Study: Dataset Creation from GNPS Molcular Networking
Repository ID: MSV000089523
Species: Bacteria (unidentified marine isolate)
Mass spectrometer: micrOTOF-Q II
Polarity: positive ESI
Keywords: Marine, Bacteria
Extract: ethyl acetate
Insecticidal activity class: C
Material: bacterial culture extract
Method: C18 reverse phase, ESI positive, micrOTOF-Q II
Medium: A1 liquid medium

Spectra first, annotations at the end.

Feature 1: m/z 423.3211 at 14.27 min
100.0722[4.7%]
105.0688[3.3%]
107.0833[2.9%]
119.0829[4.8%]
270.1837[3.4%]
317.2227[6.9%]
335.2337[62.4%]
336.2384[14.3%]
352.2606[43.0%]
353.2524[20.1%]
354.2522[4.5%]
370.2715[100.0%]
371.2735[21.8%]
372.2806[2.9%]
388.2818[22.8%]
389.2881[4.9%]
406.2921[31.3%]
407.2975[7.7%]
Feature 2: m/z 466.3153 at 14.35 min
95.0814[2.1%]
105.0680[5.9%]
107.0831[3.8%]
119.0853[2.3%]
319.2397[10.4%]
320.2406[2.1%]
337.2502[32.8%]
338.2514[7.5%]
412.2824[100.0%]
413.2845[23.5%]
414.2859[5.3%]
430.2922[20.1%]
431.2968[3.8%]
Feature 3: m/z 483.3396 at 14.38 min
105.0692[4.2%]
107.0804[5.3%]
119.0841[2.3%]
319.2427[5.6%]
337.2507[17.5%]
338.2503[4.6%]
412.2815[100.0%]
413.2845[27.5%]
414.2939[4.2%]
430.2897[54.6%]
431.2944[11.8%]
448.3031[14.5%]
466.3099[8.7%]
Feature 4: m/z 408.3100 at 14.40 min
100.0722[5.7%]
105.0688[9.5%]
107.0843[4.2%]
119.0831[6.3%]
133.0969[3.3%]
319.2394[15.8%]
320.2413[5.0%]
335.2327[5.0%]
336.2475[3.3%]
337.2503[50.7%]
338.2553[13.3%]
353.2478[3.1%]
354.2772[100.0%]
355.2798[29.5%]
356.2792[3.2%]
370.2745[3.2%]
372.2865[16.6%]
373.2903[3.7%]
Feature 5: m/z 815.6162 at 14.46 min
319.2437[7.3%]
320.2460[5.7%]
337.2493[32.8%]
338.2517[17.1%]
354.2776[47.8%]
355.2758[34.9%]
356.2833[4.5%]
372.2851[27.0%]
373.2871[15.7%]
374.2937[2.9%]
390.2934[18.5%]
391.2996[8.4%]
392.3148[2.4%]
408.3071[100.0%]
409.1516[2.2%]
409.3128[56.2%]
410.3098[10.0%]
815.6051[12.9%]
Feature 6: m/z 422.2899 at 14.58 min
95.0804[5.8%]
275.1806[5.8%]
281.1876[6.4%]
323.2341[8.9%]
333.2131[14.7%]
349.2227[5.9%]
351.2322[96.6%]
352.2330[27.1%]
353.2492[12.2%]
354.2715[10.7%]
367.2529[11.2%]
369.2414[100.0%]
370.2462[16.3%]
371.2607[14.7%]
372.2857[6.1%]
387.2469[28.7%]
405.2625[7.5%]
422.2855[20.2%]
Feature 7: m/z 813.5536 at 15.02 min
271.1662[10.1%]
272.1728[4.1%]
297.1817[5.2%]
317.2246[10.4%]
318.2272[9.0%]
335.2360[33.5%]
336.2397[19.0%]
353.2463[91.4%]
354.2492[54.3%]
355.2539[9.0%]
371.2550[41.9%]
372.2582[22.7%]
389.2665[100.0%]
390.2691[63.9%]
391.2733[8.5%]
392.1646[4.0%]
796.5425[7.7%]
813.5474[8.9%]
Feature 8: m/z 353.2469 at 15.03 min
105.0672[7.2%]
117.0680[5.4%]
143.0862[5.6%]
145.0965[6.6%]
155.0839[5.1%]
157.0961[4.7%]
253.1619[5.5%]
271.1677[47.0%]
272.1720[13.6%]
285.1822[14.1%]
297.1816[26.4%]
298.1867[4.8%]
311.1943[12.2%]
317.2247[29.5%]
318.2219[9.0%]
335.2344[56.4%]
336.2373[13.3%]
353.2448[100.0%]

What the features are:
1 (423.3211): Best ion formula, uncertain: C24H43N2O4+. Class: Steroids and steroid derivatives.
Annotated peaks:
406.2921 C24H40NO4+
388.2818 C24H38NO3+
370.2715 C24H36NO2+
353.2524 C20H35NO4+•
352.2606 C24H34NO+
335.2337 C19H31N2O3+
2 (466.3153): Formula C26H43NO6, ion [M+H]+. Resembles glycocholic acid (CC(CCC(=O)NCC(=O)O)C1CCC2C3C(O)CC4CC(O)CCC4(C)C3CC(O)C12C) but not peak for peak; possibly an isomer. Class: Steroids and steroid derivatives.
Annotated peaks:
430.2922 C26H40NO4+
412.2824 C26H38NO3+
337.2502 C24H33O+
319.2397 C24H31+
3 (483.3396): glycocholic acid, CC(CCC(=O)NCC(=O)O)C1CCC2C3C(O)CC4CC(O)CCC4(C)C3CC(O)C12C or a close isomer (C26H43NO6, [M+NH4]+). Class: Steroids and steroid derivatives.
Annotated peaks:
448.3031 C26H42NO5+
412.2815 C26H38NO3+
338.2503 C16H36NO6+
337.2507 C24H33O+
319.2427 C24H31+
107.0804 C3H11N2O2+
105.0692 C8H9+
Ranked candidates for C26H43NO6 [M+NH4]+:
0.36 glycocholic acid, CC(CCC(=O)NCC(=O)O)C1CCC2C3C(O)CC4CC(O)CCC4(C)C3CC(O)C12C
0.15 CC(CCC(=O)NCC(=O)O)C1CCC2C3(O)CCC4CC(O)CCC4(C)C3CC(O)C12C
0.13 glycohyocholic acid, CC(CCC(=O)NCC(=O)O)C1CCC2C3C(O)C(O)C4CC(O)CCC4(C)C3CCC12C
0.12 CC(CCC(=O)NCC(=O)O)C1CCC2C3CC(O)C4CC(O)CCC4(C)C3CC(O)C12C
0.24 none of these
4 (408.3100): Ion formula C24H42NO4+; adduct and structure open. Class: Steroids and steroid derivatives.
Annotated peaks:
372.2865 C24H38NO2+
354.2772 C24H36NO+
337.2503 C24H33O+
319.2394 C24H31+
107.0843 C8H11+
105.0688 C8H9+
5 (815.6162): Ion formula C48H83N2O8+; adduct and structure open.
Annotated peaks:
815.6051 C48H83N2O8+ (precursor)
410.3098 C20H44NO7+
409.3128 C21H45O7+
408.3071 C24H42NO4+
373.2871 C28H37+
354.2776 C24H36NO+
338.2517 C16H36NO6+
Ranked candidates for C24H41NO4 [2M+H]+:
0.30 CC(CCC(N)=O)C1CCC2C3C(O)CC4CC(O)CCC4(C)C3CC(O)C12C
0.70 none of these
6 (422.2899): Ion C24H40NO5+, likely [M+NH4]+ of C24H36O5; structure open. Class: Steroids and steroid derivatives.
Annotated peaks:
422.2855 C24H40NO5+ (precursor)
405.2625 C24H37O5+
369.2414 C24H33O3+
351.2322 C24H31O2+
323.2341 C23H31O+
Ranked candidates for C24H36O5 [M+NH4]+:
0.15 3a-7,12-diketo-cholanic-acid, CC(CCC(=O)O)C1CCC2C3C(=O)CC4CC(O)CCC4(C)C3CC(=O)C12C
0.06 3alpha,12alpha-Dihydroxy-6-oxo-5beta-chol-7-en-24-oic Acid, CC(CCC(=O)O)C1CCC2C3=CC(=O)C4CC(O)CCC4(C)C3CC(O)C21C
0.05 6,7-diketolithocholic acid, CC(CCC(=O)O)C1CCC2C3C(=O)C(=O)C4CC(O)CCC4(C)C3CCC12C
0.74 none of these
7 (813.5536): Ion formula C48H77O10+; adduct and structure open. Class: Steroids and steroid derivatives.
Annotated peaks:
813.5474 C48H77O10+ (precursor)
389.2665 C24H37O4+
371.2550 C24H35O3+
353.2463 C24H33O2+
335.2360 C24H31O+
317.2246 C24H29+
297.1817 C20H25O2+
271.1662 C18H23O2+
8 (353.2469): Ion formula C24H33O2+; adduct and structure open. May be an in-source fragment.
Annotated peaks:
353.2448 C24H33O2+ (precursor)
335.2344 C24H31O+
317.2247 C24H29+
297.1816 C20H25O2+
285.1822 C19H25O2+
271.1677 C18H23O2+
155.0839 C12H11+
